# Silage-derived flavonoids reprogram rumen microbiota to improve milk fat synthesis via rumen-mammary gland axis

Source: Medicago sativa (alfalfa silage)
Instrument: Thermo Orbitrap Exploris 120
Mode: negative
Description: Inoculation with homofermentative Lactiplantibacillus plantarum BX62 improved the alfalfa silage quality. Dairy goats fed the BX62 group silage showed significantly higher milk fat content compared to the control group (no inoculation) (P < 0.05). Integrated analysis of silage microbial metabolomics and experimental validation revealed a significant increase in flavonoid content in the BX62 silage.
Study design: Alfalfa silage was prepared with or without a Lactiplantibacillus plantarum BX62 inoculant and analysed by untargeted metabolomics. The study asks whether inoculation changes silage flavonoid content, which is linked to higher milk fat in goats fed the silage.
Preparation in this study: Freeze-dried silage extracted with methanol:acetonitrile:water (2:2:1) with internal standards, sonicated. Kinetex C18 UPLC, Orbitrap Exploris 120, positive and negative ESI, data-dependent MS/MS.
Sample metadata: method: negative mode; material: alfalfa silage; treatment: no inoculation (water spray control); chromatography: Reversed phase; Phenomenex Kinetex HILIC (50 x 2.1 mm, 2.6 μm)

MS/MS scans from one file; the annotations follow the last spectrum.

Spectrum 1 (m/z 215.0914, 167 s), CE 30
mz=215.0915 | ab=100 | label=precursor
mz=198.0844 | ab=5
mz=197.0810 | ab=76 | label=C10H13O4- (H2O lost)
mz=171.1027 | ab=20 | label=C9H15O3- (CO2 lost)
mz=169.0865 | ab=6 | label=C9H13O3- (CH2O2 lost)
mz=154.0961 | ab=2
mz=153.0915 | ab=44 | label=C9H13O2- (CH2O3 lost)
mz=125.0967 | ab=19 | label=C8H13O- (C2H2O4 lost)
mz=86.0243 | ab=2
mz=59.0136 | ab=9 | label=C2H3O2-
Spectrum 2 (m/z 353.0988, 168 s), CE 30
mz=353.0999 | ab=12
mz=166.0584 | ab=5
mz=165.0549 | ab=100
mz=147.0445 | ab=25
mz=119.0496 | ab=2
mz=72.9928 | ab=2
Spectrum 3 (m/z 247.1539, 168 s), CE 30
mz=247.1539 | ab=54 | label=precursor
mz=229.1433 | ab=4 | label=C12H21O4- (H2O lost)
mz=202.0864 | ab=3
mz=187.1332 | ab=29 | label=C10H19O3- (C2H4O2 lost)
mz=187.0975 | ab=2
mz=184.0759 | ab=5
mz=166.0583 | ab=6
mz=165.0550 | ab=76
mz=148.0480 | ab=2
mz=147.0445 | ab=23
mz=129.0916 | ab=11 | label=C7H13O2-
mz=119.0500 | ab=3
mz=111.0320 | ab=4
mz=98.0244 | ab=4
mz=59.0136 | ab=100 | label=C2H3O2-
Spectrum 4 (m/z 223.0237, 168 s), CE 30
mz=223.0235 | ab=14 | label=precursor
mz=208.0369 | ab=10
mz=205.0347 | ab=5
mz=205.0130 | ab=3
mz=193.0128 | ab=3
mz=180.0377 | ab=5
mz=179.0694 | ab=2
mz=179.0342 | ab=74 | label=C9H7O4- (CO2 lost)
mz=165.0550 | ab=12
mz=164.0473 | ab=13
mz=153.0186 | ab=5 | label=C7H5O4- (C3H2O2 lost)
mz=149.0238 | ab=6 | label=C8H5O3- (C2H2O3 lost)
mz=147.0446 | ab=4
mz=136.0483 | ab=2
mz=136.0161 | ab=5
mz=135.0446 | ab=42 | label=C8H7O2- (C2O4 lost)
mz=129.0188 | ab=4
mz=111.0084 | ab=5 | label=C5H3O3-
mz=110.0324 | ab=4
mz=109.0290 | ab=100 | label=C6H5O2-
mz=94.0295 | ab=3
mz=93.0342 | ab=2
mz=86.0245 | ab=3
mz=85.0292 | ab=14
mz=59.0136 | ab=4 | label=C2H3O2-
mz=57.0344 | ab=3
Spectrum 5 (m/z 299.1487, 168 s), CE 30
mz=299.1483 | ab=29 | label=precursor
mz=284.0317 | ab=5
mz=283.0602 | ab=5
mz=282.0758 | ab=3
mz=279.0070 | ab=2
mz=269.0925 | ab=4
mz=265.0497 | ab=2
mz=258.1416 | ab=8
mz=257.1384 | ab=100 | label=C13H21O5- (C2H2O lost)
mz=255.1233 | ab=4
mz=240.1316 | ab=2
mz=239.1279 | ab=33 | label=C13H19O4- (C2H4O2 lost)
mz=239.0724 | ab=4
mz=227.1395 | ab=8
mz=221.1164 | ab=4
mz=195.1383 | ab=8 | label=C12H19O2-
mz=193.1218 | ab=4
mz=179.1065 | ab=3
mz=177.0396 | ab=15 | label=C6H9O6-
mz=167.1078 | ab=3
mz=165.1277 | ab=20 | label=C11H17O-
mz=165.0915 | ab=2
mz=153.0921 | ab=2
mz=140.0719 | ab=2
mz=130.0869 | ab=4
mz=129.0192 | ab=3
mz=121.0289 | ab=12 | label=C7H5O2-
mz=115.0399 | ab=2
mz=114.0557 | ab=7
mz=99.0085 | ab=3
mz=87.0451 | ab=2
mz=87.0083 | ab=5 | label=C3H3O3-
mz=85.0292 | ab=3
mz=75.0087 | ab=2
mz=71.0137 | ab=3
mz=59.0136 | ab=60 | label=C2H3O2-
Spectrum 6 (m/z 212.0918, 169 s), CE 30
mz=212.0919 | ab=52 | label=precursor
mz=195.1015 | ab=6
mz=195.0553 | ab=2
mz=186.1115 | ab=3
mz=169.1231 | ab=3
mz=169.1056 | ab=6
mz=169.0863 | ab=12 | label=C9H13O3- (HNCO lost)
mz=168.1023 | ab=100 | label=C9H14NO2- (CO2 lost)
mz=168.0657 | ab=4
mz=167.0612 | ab=3
mz=150.0916 | ab=3
mz=141.0914 | ab=3
mz=141.0765 | ab=3
mz=140.0711 | ab=67 | label=C7H10NO2- (C3H4O2 lost)
mz=125.0966 | ab=3
mz=124.0764 | ab=3
mz=112.0763 | ab=9 | label=C6H10NO-
mz=111.0321 | ab=18 | label=C5H5NO2-•
mz=106.0657 | ab=3
mz=99.0272 | ab=2
mz=98.0243 | ab=86 | label=C4H4NO2-
mz=82.0295 | ab=26 | label=C4H4NO-
mz=59.0136 | ab=22 | label=C2H3O2-
mz=57.0343 | ab=7 | label=C3H5O-
Spectrum 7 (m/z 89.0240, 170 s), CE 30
mz=89.0240 | ab=100 | label=precursor
mz=87.0086 | ab=1
mz=71.0136 | ab=1 | label=C3H3O2- (H2O lost)
mz=60.9928 | ab=1 | label=CHO3- (C2H4 lost)
mz=59.0136 | ab=1
mz=43.0188 | ab=17 | label=C2H3O- (CH2O2 lost)
mz=41.0032 | ab=2 | label=C2HO- (CH4O2 lost)
Spectrum 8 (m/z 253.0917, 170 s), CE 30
mz=208.0605 | ab=4
mz=193.0700 | ab=2
mz=181.0497 | ab=3
mz=164.0713 | ab=4
mz=137.0434 | ab=9
mz=137.0240 | ab=4
mz=136.0398 | ab=48
mz=130.9980 | ab=18 | label=C4H3O5-
mz=122.0324 | ab=3
mz=121.0290 | ab=65 | label=C7H5O2-
mz=115.0032 | ab=9 | label=C4H3O4-
mz=105.0187 | ab=2
mz=103.0033 | ab=40 | label=C3H3O4-
mz=93.0343 | ab=3
mz=87.0084 | ab=44 | label=C3H3O3-
mz=71.0136 | ab=3
mz=59.0136 | ab=100 | label=C2H3O2-
Spectrum 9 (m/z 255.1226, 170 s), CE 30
mz=255.1227 | ab=100 | label=precursor
mz=212.1360 | ab=3
mz=211.1326 | ab=26 | label=C12H19O3- (CO2 lost)
mz=211.0943 | ab=1
mz=211.0498 | ab=2
mz=196.1097 | ab=7 | label=C11H16O3-•
mz=193.1231 | ab=4 | label=C12H17O2- (CH2O3 lost)
mz=191.1073 | ab=3 | label=C12H15O2- (CH2O2 + H2O lost)
mz=183.0630 | ab=3
mz=182.0577 | ab=29 | label=C9H10O4-•
mz=175.1124 | ab=2 | label=C12H15O- (CH4O4 lost)
mz=167.1070 | ab=3 | label=C10H15O2- (C3H4O3 lost)
mz=167.0608 | ab=2
mz=154.0947 | ab=1
mz=153.0915 | ab=22 | label=C9H13O2-
mz=149.0966 | ab=13 | label=C10H13O-
mz=142.0950 | ab=2
mz=141.0915 | ab=37 | label=C8H13O2-
mz=140.0709 | ab=5
mz=139.0755 | ab=4 | label=C8H11O2-
mz=138.0681 | ab=34 | label=C8H10O2-•
mz=130.9978 | ab=2 | label=C4H3O5-
mz=125.0604 | ab=1
mz=123.0810 | ab=7 | label=C8H11O-
mz=122.0323 | ab=3
mz=121.0290 | ab=4 | label=C7H5O2-
mz=114.0554 | ab=5
mz=109.0658 | ab=2 | label=C7H9O-
mz=105.0076 | ab=1
mz=104.0065 | ab=1
mz=103.0033 | ab=3 | label=C3H3O4-
mz=87.0085 | ab=4 | label=C3H3O3-
mz=61.0178 | ab=1
mz=60.0170 | ab=2
mz=59.0136 | ab=12 | label=C2H3O2-
mz=57.0343 | ab=8 | label=C3H5O-
Spectrum 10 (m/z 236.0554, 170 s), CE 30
mz=164.0710 | ab=18 | label=C9H10NO2- (C2O3 lost)
mz=147.0446 | ab=7 | label=C9H7O2- (C2H3NO3 lost)
mz=121.0290 | ab=100 | label=C7H5O2-
mz=115.0032 | ab=11 | label=C4H3O4-
mz=91.0550 | ab=4
mz=88.0401 | ab=23 | label=C3H6NO2-
mz=71.0136 | ab=15 | label=C3H3O2-
Spectrum 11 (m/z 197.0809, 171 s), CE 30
mz=197.0809 | ab=100 | label=precursor
mz=182.0213 | ab=4
mz=178.9976 | ab=1
mz=169.0864 | ab=3 | label=C9H13O3- (CO lost)
mz=166.9983 | ab=1
mz=154.0951 | ab=2
mz=153.0914 | ab=35 | label=C9H13O2- (CO2 lost)
mz=153.0558 | ab=5 | label=C8H9O3- (C2H4O lost)
mz=153.0204 | ab=1
mz=138.0317 | ab=5 | label=C7H6O3-•
mz=135.0811 | ab=1
mz=126.0999 | ab=1
mz=125.0967 | ab=15 | label=C8H13O- (C2O3 lost)
mz=123.0082 | ab=1
mz=71.0135 | ab=1
mz=59.0135 | ab=1
Spectrum 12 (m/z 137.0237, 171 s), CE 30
mz=137.0238 | ab=88 | label=precursor
mz=119.0498 | ab=19
mz=107.0498 | ab=22
mz=94.0376 | ab=4
mz=93.0342 | ab=100 | label=C6H5O- (CO2 lost)
Spectrum 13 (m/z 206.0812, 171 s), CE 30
mz=206.0813 | ab=59 | label=precursor
mz=165.0745 | ab=6
mz=164.0710 | ab=100 | label=C9H10NO2- (C2H2O lost)
mz=162.0918 | ab=2
mz=147.0446 | ab=26 | label=C9H7O2- (C2H5NO lost)
mz=91.0549 | ab=29 | label=C7H7-
mz=70.0296 | ab=15 | label=C3H4NO-
mz=58.0296 | ab=33 | label=C2H4NO-
Spectrum 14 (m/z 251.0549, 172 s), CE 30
mz=208.0605 | ab=5
mz=206.0812 | ab=3
mz=164.0709 | ab=9
mz=163.0394 | ab=8 | label=C9H7O3- (C3H4O3 lost)
mz=145.0289 | ab=18 | label=C9H5O2-
mz=137.0237 | ab=4
mz=136.0398 | ab=48
mz=132.0297 | ab=8
mz=119.0497 | ab=6 | label=C8H7O-
mz=115.0032 | ab=10 | label=C4H3O4-
mz=105.0189 | ab=100 | label=C3H5O4-
mz=88.0400 | ab=4
mz=71.0135 | ab=3
Spectrum 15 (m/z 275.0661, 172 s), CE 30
mz=231.0764 | ab=3
mz=204.0850 | ab=8
mz=203.0816 | ab=100 | label=C11H11N2O2- (C2O3 lost)
mz=172.0968 | ab=2
mz=171.1020 | ab=3
mz=159.0921 | ab=8 | label=C10H11N2-
mz=142.0657 | ab=4
mz=130.0868 | ab=3
mz=116.0501 | ab=13 | label=C8H6N-
mz=102.0192 | ab=2
mz=74.0245 | ab=8 | label=C2H4NO2-
Spectrum 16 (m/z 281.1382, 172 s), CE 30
mz=281.1381 | ab=31 | label=precursor
mz=251.1278 | ab=2
mz=237.1483 | ab=14 | label=C14H21O3- (CO2 lost)
mz=219.1379 | ab=24 | label=C14H19O2- (CH2O3 lost)
mz=208.1415 | ab=7
mz=207.1382 | ab=68 | label=C13H19O2- (C2H2O3 lost)
mz=201.1118 | ab=9 | label=C10H17O4- (C5H4O lost)
mz=193.0496 | ab=10 | label=C10H9O4- (C5H12O lost)
mz=190.1308 | ab=5
mz=189.1276 | ab=52 | label=C13H17O- (C2H4O4 lost)
mz=169.0822 | ab=3
mz=168.0784 | ab=43 | label=C9H12O3-•
mz=167.0707 | ab=44 | label=C9H11O3-
mz=140.0798 | ab=6
mz=139.0759 | ab=100 | label=C8H11O2-
mz=138.0674 | ab=7
mz=137.0602 | ab=57 | label=C8H9O2-
mz=136.0525 | ab=6
mz=125.0602 | ab=11 | label=C7H9O2-
mz=124.0525 | ab=4
mz=122.0367 | ab=12 | label=C7H6O2-•
mz=113.0607 | ab=3
mz=111.0446 | ab=4
mz=105.0190 | ab=4
mz=96.9597 | ab=60
mz=59.0135 | ab=2
Spectrum 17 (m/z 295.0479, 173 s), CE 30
mz=295.0478 | ab=31 | label=precursor
mz=215.0915 | ab=10 | label=C10H15O5- (SO3 lost)
mz=171.1019 | ab=4
mz=165.0548 | ab=2
mz=128.0348 | ab=6
mz=96.9596 | ab=100 | label=HO4S-
Spectrum 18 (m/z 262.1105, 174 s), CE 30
mz=262.1100 | ab=5 | label=precursor
mz=134.0721 | ab=4
mz=133.0687 | ab=100 | label=C6H13OS-

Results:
1 (215.0914): The ion is C10H15O5-. Confidence 1.00.
2 (353.0988): Unknown.
3 (247.1539): The ion is C12H23O5-.
4 (223.0237): The ion is C10H7O6-.
5 (299.1487): The ion is C15H23O6-.
6 (212.0918): Ion C10H14NO4-, likely [M-H]- of C10H15NO4; structure open. Class: Carboxylic acids and derivatives.
7 (89.0240): The ion is C3H5O3-.
8 (253.0917): The ion is C9H17O8-. Confidence 0.99.
9 (255.1226): The ion is C13H19O5-. Confidence 0.99.
10 (236.0554): Ion C11H10NO5-, likely [M-H]- of C11H11NO5; structure open.
Possible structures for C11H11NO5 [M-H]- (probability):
- Benzoyl-aspartic acid, O=C(O)CC(NC(=O)c1ccccc1)C(=O)O: 0.28
- not listed: 0.72
11 (197.0809): The ion is C10H13O4-.
12 (137.0237): Ion C7H5O3-, likely [M-H]- of C7H6O3; structure open. Confidence 0.99.
Possible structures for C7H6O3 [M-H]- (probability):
- Salicylic acid, O=C(O)c1ccccc1O: 0.35
- 4-Hydroxybenzoic acid, O=C(O)c1ccc(O)cc1: 0.17
- 3-hydroxybenzoic acid, O=C(O)c1cccc(O)c1: 0.10
- 2-cyclopenta-2,4-dien-1-ylidene-2-hydroxyacetic acid, O=C(O)C(O)=C1C=CC=C1: 0.03
- not listed: 0.35
13 (206.0812): C11H13NO3, seen as [M-H]-. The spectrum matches N-acetylphenylalanine, CC(=O)NC(Cc1ccccc1)C(=O)O (MSI level 2). (Organic acids and derivatives > Carboxylic acids and derivatives)
14 (251.0549): Ion C12H11O6-, likely [M-H]- of C12H12O6; structure open. Class: Cinnamic acids and derivatives.
15 (275.0661): Ion C13H11N2O5-, likely [M-H]- of C13H12N2O5; structure open. Class: Carboxylic acids and derivatives. Confidence 1.00.
Possible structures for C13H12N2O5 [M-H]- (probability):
- O=C(O)C(=O)NC(Cc1c[nH]c2ccccc12)C(=O)O (in silico): 0.19
- not listed: 0.81
16 (281.1382): Ion C15H21O5-, likely [M-H]- of C15H22O5; structure open.
Possible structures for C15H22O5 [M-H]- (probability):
- CC(C=CC1(O)C2(C)COC1(C)CC(O)C2)=CC(=O)O: 0.31
- not listed: 0.69
17 (295.0479): Ion C10H15O8S-, likely [M-H]- of C10H16O8S; structure open.
18 (262.1105): Ion C11H20NO4S-, likely [M-H]- of C11H21NO4S; structure open. Class: Carboxylic acids and derivatives. Confidence 0.99.
Possible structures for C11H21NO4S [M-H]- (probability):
- 2-acetamido-3-(6-hydroxyhexylsulfanyl)propanoic acid, CC(=O)NC(CSCCCCCCO)C(=O)O: 0.46
- not listed: 0.54
